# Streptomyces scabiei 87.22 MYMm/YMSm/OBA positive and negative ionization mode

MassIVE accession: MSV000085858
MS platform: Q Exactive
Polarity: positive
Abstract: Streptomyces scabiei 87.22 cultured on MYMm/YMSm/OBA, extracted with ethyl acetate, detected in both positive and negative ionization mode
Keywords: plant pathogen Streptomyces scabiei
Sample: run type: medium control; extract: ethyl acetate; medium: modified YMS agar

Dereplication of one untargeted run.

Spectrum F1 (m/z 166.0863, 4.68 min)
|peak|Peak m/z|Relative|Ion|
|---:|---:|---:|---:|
|1|166.0864|342|precursor|
|2|142.9669|61||
|3|138.0549|87|C7H8NO2+|
|4|120.0810|999|C8H10N+|
|5|103.0547|67|C8H7+|
Call: The ion is C9H12NO2+. Confidence 1.00.

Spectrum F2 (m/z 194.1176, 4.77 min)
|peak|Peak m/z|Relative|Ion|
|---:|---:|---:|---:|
|1|194.1176|999|precursor|
|2|176.0703|43||
|3|135.0441|858|C8H7O2+|
|4|107.0495|116|C7H7O+|
Call: The ion is C11H16NO2+. Confidence 1.00.

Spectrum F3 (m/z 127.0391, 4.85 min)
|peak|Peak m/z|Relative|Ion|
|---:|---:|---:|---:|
|1|127.0391|150|precursor|
|2|109.0286|999|C6H5O2+|
|3|81.0340|501|C5H5O+|
Call: The ion is C6H7O3+. Confidence 1.00.

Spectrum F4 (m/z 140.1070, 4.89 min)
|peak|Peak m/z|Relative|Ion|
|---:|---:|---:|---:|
|1|140.1069|702|precursor|
|2|123.0805|404|C8H11O+|
|3|122.0966|49|C8H12N+|
|4|122.0602|80||
|5|116.9661|89||
|6|112.0759|221|C6H10NO+|
|7|98.0968|135|C6H12N+|
|8|98.0604|129|C5H8NO+|
|9|97.1016|136|C7H13+|
|10|95.0860|999|C7H11+|
|11|95.0496|44|C6H7O+|
|12|94.0655|76|C6H8N+|
|13|93.0703|60|C7H9+|
|14|84.0449|106|C4H6NO+|
|15|81.0705|165|C6H9+|
|16|81.0341|125|C5H5O+|
|17|72.0815|168|C4H10N+|
|18|70.0658|61|C4H8N+|
Call: The ion is C8H14NO+. Confidence 1.00.

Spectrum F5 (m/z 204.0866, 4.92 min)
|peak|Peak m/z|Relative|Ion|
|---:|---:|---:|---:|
|1|204.0858|44|precursor|
|2|186.0761|85|C8H12NO4+|
|3|168.0656|52|C8H10NO3+|
|4|162.0764|77|C6H12NO4+|
|5|144.0655|999|C6H10NO3+|
|6|140.0703|60|C7H10NO2+|
|7|138.0551|140|C7H8NO2+|
|8|132.0656|45|C5H10NO3+|
|9|126.0550|158|C6H8NO2+|
|10|116.0710|54|C5H10NO2+|
|11|114.0553|275|C5H8NO2+|
|12|102.0554|146|C4H8NO2+|
|13|98.0604|72|C5H8NO+|
|14|96.0448|45|C5H6NO+|
|15|86.0606|107|C4H8NO+|
|16|84.0450|649|C4H6NO+|
Call: Likely formula C8H13NO5 ([M+H]+, ion C8H14NO5+). Confidence 0.83.
Possible structures for C8H13NO5 [M+H]+ (probability): N2-Acetyl-aminoadipate, CC(=O)NC(CCCC(=O)O)C(=O)O 0.11 | none of these 0.89

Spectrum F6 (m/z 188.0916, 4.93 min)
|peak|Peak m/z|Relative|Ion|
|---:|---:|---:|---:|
|1|188.0917|168|precursor|
|2|170.0811|128|C8H12NO3+|
|3|160.0966|49|C7H14NO3+|
|4|156.0401|73||
|5|142.0861|52|C7H12NO2+|
|6|128.0707|999|C6H10NO2+|
|7|124.0759|48|C7H10NO+|
|8|100.0761|87|C5H10NO+|
|9|90.0555|141|C3H8NO2+|
|10|72.0451|66|C3H6NO+|
|11|71.0498|276|C4H7O+|
Call: Likely formula C8H13NO4 ([M+H]+, ion C8H14NO4+). Confidence 0.75.

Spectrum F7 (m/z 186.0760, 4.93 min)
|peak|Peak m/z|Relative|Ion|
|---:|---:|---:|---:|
|1|186.0761|331|precursor|
|2|168.0656|130|C8H10NO3+|
|3|144.0656|559|C6H10NO3+|
|4|140.0706|999|C7H10NO2+|
|5|138.0552|86|C7H8NO2+|
|6|126.0551|973|C6H8NO2+|
|7|124.0394|110|C6H6NO2+|
|8|116.0710|40|C5H10NO2+|
|9|114.0552|217|C5H8NO2+|
|10|112.0760|390|C6H10NO+|
|11|110.0604|41|C6H8NO+|
|12|98.0604|167|C5H8NO+|
|13|96.0450|80|C5H6NO+|
|14|86.0603|49|C4H8NO+|
|15|85.0289|126|C4H5O2+|
|16|84.0450|748|C4H6NO+|
|17|70.0659|48|C4H8N+|
Call: The ion is C8H12NO4+. Confidence 1.00.

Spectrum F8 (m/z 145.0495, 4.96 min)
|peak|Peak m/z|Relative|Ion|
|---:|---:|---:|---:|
|1|145.0499|83|precursor|
|2|127.0391|68|C6H7O3+|
|3|99.0636|42||
|4|99.0445|315|C5H7O2+|
|5|95.0132|54|C5H3O2+|
|6|85.0483|158||
|7|85.0290|999|C4H5O2+|
|8|84.0450|81||
|9|83.0133|43|C4H3O2+|
|10|71.0498|78|C4H7O+|
|11|71.0134|43|C3H3O2+|
Call: The ion is C6H9O4+. Confidence 1.00.

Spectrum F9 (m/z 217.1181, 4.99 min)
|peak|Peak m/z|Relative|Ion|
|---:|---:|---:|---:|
|1|217.1158|59||
|2|199.1077|209|C9H15N2O3+|
|3|175.1083|65|C7H15N2O3+|
|4|158.0810|158|C7H12NO3+|
|5|157.0969|49|C7H13N2O2+|
|6|157.0414|201||
|7|144.0654|88|C6H10NO3+|
|8|142.0864|114|C7H12NO2+|
|9|140.0706|474|C7H10NO2+|
|10|128.0706|110|C6H10NO2+|
|11|114.0552|999|C5H8NO2+|
|12|112.0760|78|C6H10NO+|
|13|104.0711|238|C4H10NO2+|
|14|87.0446|52|C4H7O2+|
|15|86.0606|218|C4H8NO+|
|16|84.0451|54|C4H6NO+|
|17|72.0451|360|C3H6NO+|
|18|70.0658|81|C4H8N+|
Call: Likely formula C9H16N2O4 ([M+H]+, ion C9H17N2O4+). Confidence 0.97.
Possible structures for C9H16N2O4 [M+H]+ (probability): 4-(3-acetamidopropanoylamino)butanoic acid, CC(=O)NCCC(=O)NCCCC(=O)O (in silico) 0.16 | 4-(2-acetamidopropanoylamino)butanoic acid, CC(=O)NC(C)C(=O)NCCCC(=O)O 0.05 | none of these 0.79

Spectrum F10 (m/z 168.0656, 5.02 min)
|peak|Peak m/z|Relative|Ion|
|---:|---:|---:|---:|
|1|168.0653|205|precursor|
|2|150.0909|49||
|3|150.0548|83|C8H8NO2+|
|4|138.0549|52|C7H8NO2+|
|5|127.0388|57|C6H7O3+|
|6|126.0551|999|C6H8NO2+|
|7|122.0600|55|C7H8NO+|
|8|109.0287|278|C6H5O2+|
|9|108.0447|276|C6H6NO+|
|10|98.0606|136|C5H8NO+|
|11|96.0449|63|C5H6NO+|
|12|81.0341|84|C5H5O+|
Call: The ion is C8H10NO3+. Confidence 0.99.

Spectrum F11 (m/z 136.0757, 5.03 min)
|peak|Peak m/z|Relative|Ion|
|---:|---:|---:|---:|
|1|136.0757|448|precursor|
|2|94.9003|41||
|3|91.0548|999|C7H7+|
Call: The ion is C8H10NO+. Class: Benzene and substituted derivatives. Confidence 1.00.

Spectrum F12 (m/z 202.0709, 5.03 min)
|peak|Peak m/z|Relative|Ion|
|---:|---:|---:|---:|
|1|184.0607|396|C8H10NO4+|
|2|160.0607|144|C6H10NO4+|
|3|156.0661|43|C7H10NO3+|
|4|142.1225|135||
|5|142.0862|163||
|6|142.0499|999|C6H8NO3+|
|7|130.0654|46||
|8|130.0500|50|C5H8NO3+|
|9|125.0236|172|C6H5O3+|
|10|124.0395|284|C6H6NO2+|
|11|114.0553|533|C5H8NO2+|
|12|113.0237|165|C5H5O3+|
|13|112.0396|189|C5H6NO2+|
|14|98.0606|141|C5H8NO+|
|15|97.0288|88|C5H5O2+|
|16|96.0449|398|C5H6NO+|
|17|86.0971|41|C5H12N+|
|18|86.0607|62|C4H8NO+|
|19|84.0450|208|C4H6NO+|
|20|81.0342|48|C5H5O+|
|21|72.0451|116|C3H6NO+|
Call: The ion is C8H12NO5+. Confidence 1.00.
Possible structures (probability): CC(=O)NC1C(=O)OC(CO)C(O)C1O as [M+H-H2O]+ 0.22 | CC(=O)NC1=CC(O)C(CO)OC1=O as [M+H]+ 0.12 | CC(=O)NC1C2OCC(O2)C2OC12O as [M+H]+ 0.05 | none of these 0.61

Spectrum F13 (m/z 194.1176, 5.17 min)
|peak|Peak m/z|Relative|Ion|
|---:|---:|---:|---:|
|1|194.1176|999|precursor|
|2|135.0441|939|C8H7O2+|
|3|107.0495|129|C7H7O+|
Call: The ion is C11H16NO2+. Confidence 1.00.

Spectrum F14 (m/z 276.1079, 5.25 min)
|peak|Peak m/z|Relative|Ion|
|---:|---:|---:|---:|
|1|186.0761|108|C8H12NO4+|
|2|168.0655|141|C8H10NO3+|
|3|144.0655|201|C6H10NO3+|
|4|138.0550|999|C7H8NO2+|
|5|126.0551|185|C6H8NO2+|
|6|98.0606|78|C5H8NO+|
|7|96.0449|94|C5H6NO+|
|8|84.0450|58|C4H6NO+|
Call: The ion is C11H18NO7+. Class: Organooxygen compounds. Confidence 1.00.

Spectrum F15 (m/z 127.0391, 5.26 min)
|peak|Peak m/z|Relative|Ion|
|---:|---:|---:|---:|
|1|127.0391|999|precursor|
|2|109.0286|998|C6H5O2+|
|3|99.0444|56|C5H7O2+|
|4|85.0515|90||
|5|81.0340|502|C5H5O+|
|6|71.0498|54|C4H7O+|
Call: The ion is C6H7O3+. May be an in-source fragment. Confidence 1.00.

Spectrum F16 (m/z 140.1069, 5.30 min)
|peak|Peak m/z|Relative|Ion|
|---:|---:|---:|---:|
|1|140.1069|710|precursor|
|2|123.0806|387|C8H11O+|
|3|122.0964|52|C8H12N+|
|4|122.0602|68||
|5|116.9659|112||
|6|112.0759|170|C6H10NO+|
|7|98.0968|135|C6H12N+|
|8|98.0604|141|C5H8NO+|
|9|97.1016|138|C7H13+|
|10|95.0860|999|C7H11+|
|11|95.0496|42|C6H7O+|
|12|94.0656|57|C6H8N+|
|13|93.0703|55|C7H9+|
|14|84.0449|103|C4H6NO+|
|15|81.0704|153|C6H9+|
|16|81.0341|109|C5H5O+|
|17|72.0815|175|C4H10N+|
|18|70.0658|66|C4H8N+|
Call: The ion is C8H14NO+. Confidence 1.00.

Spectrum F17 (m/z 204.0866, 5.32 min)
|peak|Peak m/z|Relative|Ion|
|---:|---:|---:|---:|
|1|186.0762|146|C8H12NO4+|
|2|176.0704|285||
|3|168.0657|79|C8H10NO3+|
|4|162.0758|128|C6H12NO4+|
|5|154.0501|94|C7H8NO3+|
|6|148.1203|107||
|7|144.0655|999|C6H10NO3+|
|8|138.0550|358|C7H8NO2+|
|9|132.0656|142|C5H10NO3+|
|10|130.0499|126|C5H8NO3+|
|11|126.0551|413|C6H8NO2+|
|12|116.0707|114|C5H10NO2+|
|13|115.0390|100|C5H7O3+|
|14|114.0552|703|C5H8NO2+|
|15|109.0525|499|C6H7NO+•|
|16|102.0550|125|C4H8NO2+|
|17|99.0444|69|C5H7O2+|
|18|98.0605|226|C5H8NO+|
|19|97.0289|99|C5H5O2+|
|20|96.0450|160|C5H6NO+|
|21|86.0606|295|C4H8NO+|
|22|84.0450|800|C4H6NO+|
Call: The ion is C8H14NO5+. Confidence 0.99.

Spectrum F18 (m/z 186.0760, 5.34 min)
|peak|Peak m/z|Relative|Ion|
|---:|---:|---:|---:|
|1|186.0761|279|precursor|
|2|168.0656|161|C8H10NO3+|
|3|158.9549|42||
|4|144.0656|449|C6H10NO3+|
|5|140.0705|439|C7H10NO2+|
|6|138.0549|629|C7H8NO2+|
|7|126.0551|999|C6H8NO2+|
|8|124.0395|96|C6H6NO2+|
|9|114.0552|176|C5H8NO2+|
|10|112.0760|192|C6H10NO+|
|11|109.0287|53|C6H5O2+|
|12|98.0605|229|C5H8NO+|
|13|97.0289|61|C5H5O2+|
|14|96.0449|169|C5H6NO+|
|15|85.0289|95|C4H5O2+|
|16|84.0449|522|C4H6NO+|
|17|81.0341|52|C5H5O+|
|18|80.0502|45|C5H6N+|
|19|70.0657|49|C4H8N+|
Call: The ion is C8H12NO4+. Confidence 1.00.

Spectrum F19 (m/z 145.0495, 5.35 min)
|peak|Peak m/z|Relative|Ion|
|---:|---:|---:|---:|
|1|145.0496|955|precursor|
|2|127.0391|246|C6H7O3+|
|3|122.0194|210||
|4|121.9662|74||
|5|117.0699|45||
|6|117.0549|326|C5H9O3+|
|7|103.0392|125|C4H7O3+|
|8|101.0236|52|C4H5O3+|
|9|99.0445|999|C5H7O2+|
|10|97.0289|124|C5H5O2+|
|11|95.0132|46|C5H3O2+|
|12|86.0686|44||
|13|85.0482|429||
|14|85.0289|308|C4H5O2+|
|15|84.0449|199||
|16|83.0497|63|C5H7O+|
|17|83.0133|165|C4H3O2+|
|18|81.0340|110|C5H5O+|
|19|71.0498|244|C4H7O+|
|20|71.0134|133|C3H3O2+|
Call: The ion is C6H9O4+. Confidence 1.00.

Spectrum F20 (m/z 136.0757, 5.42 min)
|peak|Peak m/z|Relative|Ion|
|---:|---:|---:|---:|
|1|136.0758|999|precursor|
|2|108.0811|42|C7H10N+|
|3|94.9001|17||
|4|93.0578|25||
|5|91.0547|369|C7H7+|
Call: The ion is C8H10NO+. Confidence 1.00.

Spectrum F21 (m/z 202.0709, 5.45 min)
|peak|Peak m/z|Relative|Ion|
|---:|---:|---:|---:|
|1|184.0967|70||
|2|184.0603|324|C8H10NO4+|
|3|160.0606|165|C6H10NO4+|
|4|156.1382|189||
|5|156.0657|106|C7H10NO3+|
|6|142.1226|179||
|7|142.0499|999|C6H8NO3+|
|8|138.0552|52|C7H8NO2+|
|9|125.0233|160|C6H5O3+|
|10|124.0395|292|C6H6NO2+|
|11|114.0552|585|C5H8NO2+|
|12|113.0236|189|C5H5O3+|
|13|112.0760|55|C6H10NO+|
|14|112.0396|200|C5H6NO2+|
|15|100.0762|74|C5H10NO+|
|16|98.0606|151|C5H8NO+|
|17|97.0288|92|C5H5O2+|
|18|96.0450|432|C5H6NO+|
|19|86.0605|81|C4H8NO+|
|20|84.0449|207|C4H6NO+|
|21|72.0450|129|C3H6NO+|
|22|70.0658|120|C4H8N+|
Call: The ion is C8H12NO5+. Confidence 1.00.
Possible structures (probability): CC(=O)NC1C(=O)OC(CO)C(O)C1O as [M+H-H2O]+ 0.22 | CC(=O)NC1=CC(O)C(CO)OC1=O as [M+H]+ 0.12 | CC(=O)NC1C2OCC(O2)C2OC12O as [M+H]+ 0.05 | none of these 0.61

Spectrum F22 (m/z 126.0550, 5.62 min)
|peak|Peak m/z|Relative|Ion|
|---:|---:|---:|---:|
|1|126.0552|866|precursor|
|2|120.9811|206||
|3|109.0650|56||
|4|108.0448|354|C6H6NO+|
|5|102.9707|258||
|6|98.0605|192|C5H8NO+|
|7|97.0717|64||
|8|96.0448|46|C5H6NO+|
|9|84.9603|793||
|10|84.0813|54||
|11|84.0450|999|C4H6NO+|
|12|82.0657|49|C5H8N+|
|13|81.0705|105||
|14|81.0341|61|C5H5O+|
|15|80.0501|169|C5H6N+|
|16|70.0658|90|C4H8N+|
Call: Likely formula C6H7NO2 ([M+H]+, ion C6H8NO2+). Confidence 0.93.
Possible structures for C6H7NO2 [M+H]+ (probability): 1-(3-hydroxy-1H-pyrrol-2-yl)ethanone, CC(=O)c1[nH]ccc1O 0.04 | CC(=O)c1cc[nH]c1O (in silico) 0.04 | 1-(5-hydroxy-1H-pyrrol-2-yl)ethanone, CC(=O)c1ccc(O)[nH]1 0.04 | none of these 0.88

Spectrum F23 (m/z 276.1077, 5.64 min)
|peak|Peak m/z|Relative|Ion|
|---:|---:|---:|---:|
|1|186.0760|113|C8H12NO4+|
|2|168.0654|161|C8H10NO3+|
|3|144.0654|214|C6H10NO3+|
|4|138.0549|999|C7H8NO2+|
|5|126.0550|189|C6H8NO2+|
|6|98.0604|75|C5H8NO+|
|7|96.0448|107|C5H6NO+|
|8|84.0449|59|C4H6NO+|
Call: The ion is C11H18NO7+. Class: Organooxygen compounds. Confidence 1.00.

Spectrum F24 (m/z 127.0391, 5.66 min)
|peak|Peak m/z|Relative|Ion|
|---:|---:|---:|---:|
|1|127.0392|999|precursor|
|2|110.0240|21||
|3|109.0287|523|C6H5O2+|
|4|99.0444|187|C5H7O2+|
|5|85.0515|52||
|6|85.0289|21|C4H5O2+|
|7|83.0133|77|C4H3O2+|
|8|81.0341|476|C5H5O+|
|9|71.0498|312|C4H7O+|
Call: The ion is C6H7O3+. Confidence 1.00.

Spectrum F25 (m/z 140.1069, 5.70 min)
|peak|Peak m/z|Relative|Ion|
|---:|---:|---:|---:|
|1|140.1069|676|precursor|
|2|123.0806|381|C8H11O+|
|3|122.0964|54|C8H12N+|
|4|122.0603|66||
|5|116.9658|133||
|6|112.0760|143|C6H10NO+|
|7|112.0396|98||
|8|98.0968|145|C6H12N+|
|9|98.0605|191|C5H8NO+|
|10|97.1016|143|C7H13+|
|11|95.0860|999|C7H11+|
|12|95.0497|41|C6H7O+|
|13|94.0657|63|C6H8N+|
|14|93.0704|54|C7H9+|
|15|84.0449|108|C4H6NO+|
|16|81.0704|155|C6H9+|
|17|81.0341|120|C5H5O+|
|18|72.0815|169|C4H10N+|
Call: The ion is C8H14NO+. Confidence 1.00.
